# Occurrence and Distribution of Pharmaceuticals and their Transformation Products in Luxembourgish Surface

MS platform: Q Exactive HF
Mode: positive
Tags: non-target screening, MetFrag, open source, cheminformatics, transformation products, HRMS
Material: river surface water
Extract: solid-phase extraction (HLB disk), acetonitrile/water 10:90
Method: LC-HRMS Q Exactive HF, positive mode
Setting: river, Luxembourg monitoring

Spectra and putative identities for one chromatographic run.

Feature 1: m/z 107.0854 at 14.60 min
**strong (30-100%)** 79.054 [C6H7+ loss of C2H4] 91.054 [C7H7+ loss of CH4] 105.070 107.086 [C8H11+ precursor]
**weak (0-10%)** 53.039 [C4H5+ loss of C4H6] 65.039 [C5H5+ loss of C3H6] 73.933 80.049 95.049 105.045
-> Ion formula C8H11+; adduct and structure open. May be an in-source fragment. Estimated probability 1.00.

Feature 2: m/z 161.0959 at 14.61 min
**strong (30-100%)** 133.065 [C9H9O+ loss of C2H4] 161.096 [C11H13O+ precursor]
**weak (0-10%)** 101.060 105.070 [C8H9+ loss of C3H4O] 119.086 [C9H11+ loss of C2H2O] 132.959 133.101 [C10H13+ loss of CO] 143.085 [C11H11+ loss of H2O] 146.073 [C10H10O+•] 146.974
-> Ion formula C11H13O+; adduct and structure open. Estimated probability 1.00.

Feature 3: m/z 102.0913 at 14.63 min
**strong (30-100%)** 74.096 [C4H12N+ loss of CO] 102.091 [C5H12NO+ precursor]
**medium (10-30%)** 58.065 [C3H8N+ loss of C2H4O] 74.060 [C3H8NO+ loss of C2H4]
**weak (0-10%)** 56.050 [C3H6N+ loss of C2H6O] 57.070 [C4H9+ loss of CH3NO] 72.081 [C4H10N+ loss of CH2O] 85.028
-> Ion formula C5H12NO+; adduct and structure open. Estimated probability 1.00.

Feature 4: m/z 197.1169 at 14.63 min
**strong (30-100%)** 135.117 [C10H15+ loss of CH2O3] 179.107 [C11H15O2+ loss of H2O] 197.117 [C11H17O3+ precursor]
**medium (10-30%)** 101.079 107.086 [C8H11+ loss of C3H6O3] 133.101 [C10H13+ loss of CH2O2 + H2O] 161.096 [C11H13O+ loss of 2 H2O]
**weak (0-10%)** 115.095 137.096 [C9H13O+ loss of C2H4O2] 151.112 [C10H15O+ loss of CH2O2]
-> Formula C11H16O3, ion [M+H]+. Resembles Loliolide (CC1(C)CC(O)CC2(C)OC(=O)C=C12) but not peak for peak; possibly an isomer.

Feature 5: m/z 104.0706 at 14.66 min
**strong (30-100%)** 56.050 [C3H6N+ loss of CH4O2] 104.071 [C4H10NO2+ precursor]
**medium (10-30%)** 58.065 [C3H8N+ loss of CH2O2] 72.044 [C3H6NO+ loss of CH4O] 86.060 [C4H8NO+ loss of H2O]
**weak (0-10%)** 57.034 [C3H5O+ loss of CH5NO] 60.081 [C3H10N+ loss of CO2] 74.060 [C3H8NO+ loss of CH2O] 76.076 [C3H10NO+ loss of CO] 90.060
-> Ion formula C4H10NO2+; adduct and structure open. May be an in-source fragment. Estimated probability 1.00.

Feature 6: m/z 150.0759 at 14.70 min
**strong (30-100%)** 86.060 [C4H8NO+ loss of CH2O2 + H2O] 104.071 [C4H10NO2+ loss of CH2O2] 122.081 [C4H12NO3+ loss of CO] 132.066 [C5H10NO3+ loss of H2O] 150.076 [C5H12NO4+ precursor]
**medium (10-30%)** 56.050 [C3H6N+ loss of C2H6O4] 57.034 [C3H5O+ loss of C2H7NO3] 91.054
**weak (0-10%)** 107.086 122.068
-> Likely formula C5H11NO4 ([M+H]+, ion C5H12NO4+). Estimated probability 0.98.
Chance of each structure for C5H11NO4 [M+H]+: N-[1,3-dihydroxy-2-(hydroxymethyl)propan-2-yl]formamide, O=CNC(CO)(CO)CO: 0.48 | N-(2,3,4-trihydroxybutyl)formamide, O=CNCC(O)C(O)CO: 0.10 | something else: 0.42

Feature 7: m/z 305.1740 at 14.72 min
**strong (30-100%)** 259.169 [C17H23O2+ loss of CH2O2] 287.164 [C18H23O3+ loss of H2O] 305.173 [C18H25O4+ precursor]
**medium (10-30%)** 205.122 [C13H17O2+] 227.144 [C16H19O+ loss of C2H6O3] 241.158 [C17H21O+ loss of CH2O2 + H2O] 245.153 [C16H21O2+ loss of C2H4O2] 247.133 [C15H19O3+ loss of C3H6O] 263.164 [C16H23O3+ loss of C2H2O] 269.153 [C18H21O2+ loss of 2 H2O]
-> Ion formula C18H25O4+; adduct and structure open. Estimated probability 1.00.

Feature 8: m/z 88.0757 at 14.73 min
**strong (30-100%)** 88.076 [C4H10NO+ precursor]
**medium (10-30%)** 70.065 [C4H8N+ loss of H2O]
**weak (0-10%)** 58.065 60.081 [C3H10N+ loss of CO]
-> Likely formula C4H9NO ([M+H]+, ion C4H10NO+). Estimated probability 0.98.
Chance of each structure for C4H9NO [M+H]+: 2-(1-Aziridinyl)ethanol, OCCN1CC1: 0.18 | 3-aminobut-3-en-2-ol, C=C(N)C(C)O: 0.09 | (1-methylaziridin-2-yl)methanol, CN1CC1CO: 0.08 | something else: 0.65

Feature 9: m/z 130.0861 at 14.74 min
**strong (30-100%)** 130.086 [C6H12NO2+ precursor]
**medium (10-30%)** 102.091 [C5H12NO+ loss of CO]
**weak (0-10%)** 57.070 [C4H9+ loss of C2H3NO2] 58.065 [C3H8N+ loss of C3H4O2] 70.065 [C4H8N+ loss of C2H4O2] 71.049 [C4H7O+ loss of C2H5NO] 74.096 [C4H12N+ loss of C2O2] 88.076 [C4H10NO+ loss of C2H2O] 98.060 [C5H8NO+ loss of CH4O] 112.076 [C6H10NO+ loss of H2O]
-> Ion formula C6H12NO2+; adduct and structure open. Estimated probability 1.00.

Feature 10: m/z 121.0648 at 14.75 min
**strong (30-100%)** 93.070 [C7H9+ loss of CO] 121.065 [C8H9O+ precursor]
**medium (10-30%)** 91.054 [C7H7+ loss of CH2O] 95.049 [C6H7O+ loss of C2H2] 103.054 [C8H7+ loss of H2O]
**weak (0-10%)** 53.039 [C4H5+ loss of C4H4O] 104.948 105.045 105.070 106.964
-> Ion formula C8H9O+; adduct and structure open. Estimated probability 1.00.

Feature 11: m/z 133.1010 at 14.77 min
**strong (30-100%)** 105.070 [C8H9+ loss of C2H4] 133.101 [C10H13+ precursor]
**medium (10-30%)** 91.054 [C7H7+ loss of C3H6]
**weak (0-10%)** 90.948 93.070 104.963 105.003 118.046 119.019 131.086
-> Ion formula C10H13+; adduct and structure open. Estimated probability 1.00.

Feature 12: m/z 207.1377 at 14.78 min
**strong (30-100%)** 207.138 [C13H19O2+ precursor]
**medium (10-30%)** 107.086 [C8H11+] 123.080 [C8H11O+ loss of C5H8O] 147.117 [C11H15+ loss of C2H4O2] 149.096 [C10H13O+ loss of C3H6O] 161.096 [C11H13O+ loss of C2H6O] 161.133 [C12H17+ loss of CH2O2] 165.127 [C11H17O+ loss of C2H2O] 189.091 189.128 [C13H17O+ loss of H2O]
-> Ion formula C13H19O2+; adduct and structure open. Estimated probability 1.00.

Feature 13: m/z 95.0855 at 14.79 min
**strong (30-100%)** 67.054 [C5H7+ loss of C2H4] 95.086 [C7H11+ precursor]
**medium (10-30%)** 55.054 [C4H7+ loss of C3H4]
**weak (0-10%)** 53.039 [C4H5+ loss of C3H6] 65.039 [C5H5+ loss of C2H6] 80.062 91.054 93.070
-> Ion formula C7H11+; adduct and structure open. May be an in-source fragment. Estimated probability 1.00.

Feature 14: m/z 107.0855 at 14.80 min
**strong (30-100%)** 79.054 [C6H7+ loss of C2H4] 91.054 [C7H7+ loss of CH4] 105.070 107.086 [C8H11+ precursor]
**weak (0-10%)** 53.039 65.039 [C5H5+ loss of C3H6] 67.054 95.049 105.045
-> Ion formula C8H11+; adduct and structure open. Estimated probability 1.00.
Chance of each structure for C8H12O [M+H-H2O]+: 2,5-dimethylcyclohexa-2,4-dien-1-ol, CC1=CC=C(C)C(O)C1: 0.07 | 1,5-dimethylcyclohexa-2,4-dien-1-ol, CC1=CC=CC(C)(O)C1: 0.06 | 1,4-dimethylcyclohexa-2,4-dien-1-ol, CC1=CCC(C)(O)C=C1: 0.05 | something else: 0.82

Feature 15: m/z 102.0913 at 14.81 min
**strong (30-100%)** 74.096 [C4H12N+ loss of CO] 102.091 [C5H12NO+ precursor]
**medium (10-30%)** 58.065 [C3H8N+ loss of C2H4O] 74.060 [C3H8NO+ loss of C2H4]
**weak (0-10%)** 56.050 [C3H6N+ loss of C2H6O] 57.070 [C4H9+ loss of CH3NO] 72.081 [C4H10N+ loss of CH2O] 85.028
-> Ion formula C5H12NO+; adduct and structure open. Estimated probability 1.00.

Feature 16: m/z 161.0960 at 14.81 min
**strong (30-100%)** 133.065 [C9H9O+ loss of C2H4] 161.096 [C11H13O+ precursor]
**weak (0-10%)** 101.060 105.070 [C8H9+ loss of C3H4O] 119.086 [C9H11+ loss of C2H2O] 129.054 132.959 133.101 [C10H13+ loss of CO] 143.086 [C11H11+ loss of H2O] 146.975
-> Ion formula C11H13O+; adduct and structure open. Estimated probability 1.00.

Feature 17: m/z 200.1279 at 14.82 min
**strong (30-100%)** 60.081 [C3H10N+] 74.096 [C4H12N+] 121.065 [C8H9O+ loss of C2H9NO2] 200.128 [C10H18NO3+ precursor]
**medium (10-30%)** 89.060 [C4H9O2+] 172.097 [C8H14NO3+ loss of C2H4] 181.990 182.096 183.102 [C10H15O3+ loss of NH3] 186.023
-> Ion formula C10H18NO3+; adduct and structure open. Estimated probability 0.99.
Chance of each structure for C10H14O3 [M+NH4]+: 2-(2-phenoxyethoxy)ethanol, OCCOCCOc1ccccc1: 0.12 | something else: 0.88

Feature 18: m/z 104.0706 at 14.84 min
**strong (30-100%)** 56.050 [C3H6N+ loss of CH4O2] 104.071 [C4H10NO2+ precursor]
**medium (10-30%)** 58.065 [C3H8N+ loss of CH2O2] 72.044 [C3H6NO+ loss of CH4O] 86.060 [C4H8NO+ loss of H2O]
**weak (0-10%)** 57.034 [C3H5O+ loss of CH5NO] 60.081 [C3H10N+ loss of CO2] 74.060 [C3H8NO+ loss of CH2O] 76.076 [C3H10NO+ loss of CO] 86.097
-> Ion formula C4H10NO2+; adduct and structure open. May be an in-source fragment. Estimated probability 1.00.

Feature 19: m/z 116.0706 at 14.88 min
**strong (30-100%)** 56.050 [C3H6N+ loss of C2H4O2] 84.044 [C4H6NO+ loss of CH4O] 88.076 [C4H10NO+ loss of CO] 116.071 [C5H10NO2+ precursor]
**medium (10-30%)** 60.045 [C2H6NO+ loss of C3H4O] 71.049 [C4H7O+ loss of CH3NO]
**weak (0-10%)** 70.065 [C4H8N+ loss of CH2O2] 72.081 [C4H10N+ loss of CO2] 74.096 99.044 [C5H7O2+ loss of NH3]
-> Ion formula C5H10NO2+; adduct and structure open. Estimated probability 1.00.

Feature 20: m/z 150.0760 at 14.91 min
**strong (30-100%)** 86.060 [C4H8NO+ loss of CH2O2 + H2O] 104.071 [C4H10NO2+ loss of CH2O2] 132.065 [C5H10NO3+ loss of H2O]
**medium (10-30%)** 56.050 [C3H6N+ loss of C2H6O4] 91.054 122.081 [C4H12NO3+ loss of CO] 150.076 [C5H12NO4+ precursor]
**weak (0-10%)** 57.034 [C3H5O+ loss of C2H7NO3] 84.960 122.068
-> Likely formula C5H11NO4 ([M+H]+, ion C5H12NO4+). Estimated probability 0.99.
Chance of each structure for C5H11NO4 [M+H]+: N-[1,3-dihydroxy-2-(hydroxymethyl)propan-2-yl]formamide, O=CNC(CO)(CO)CO: 0.48 | N-(2,3,4-trihydroxybutyl)formamide, O=CNCC(O)C(O)CO: 0.10 | something else: 0.42
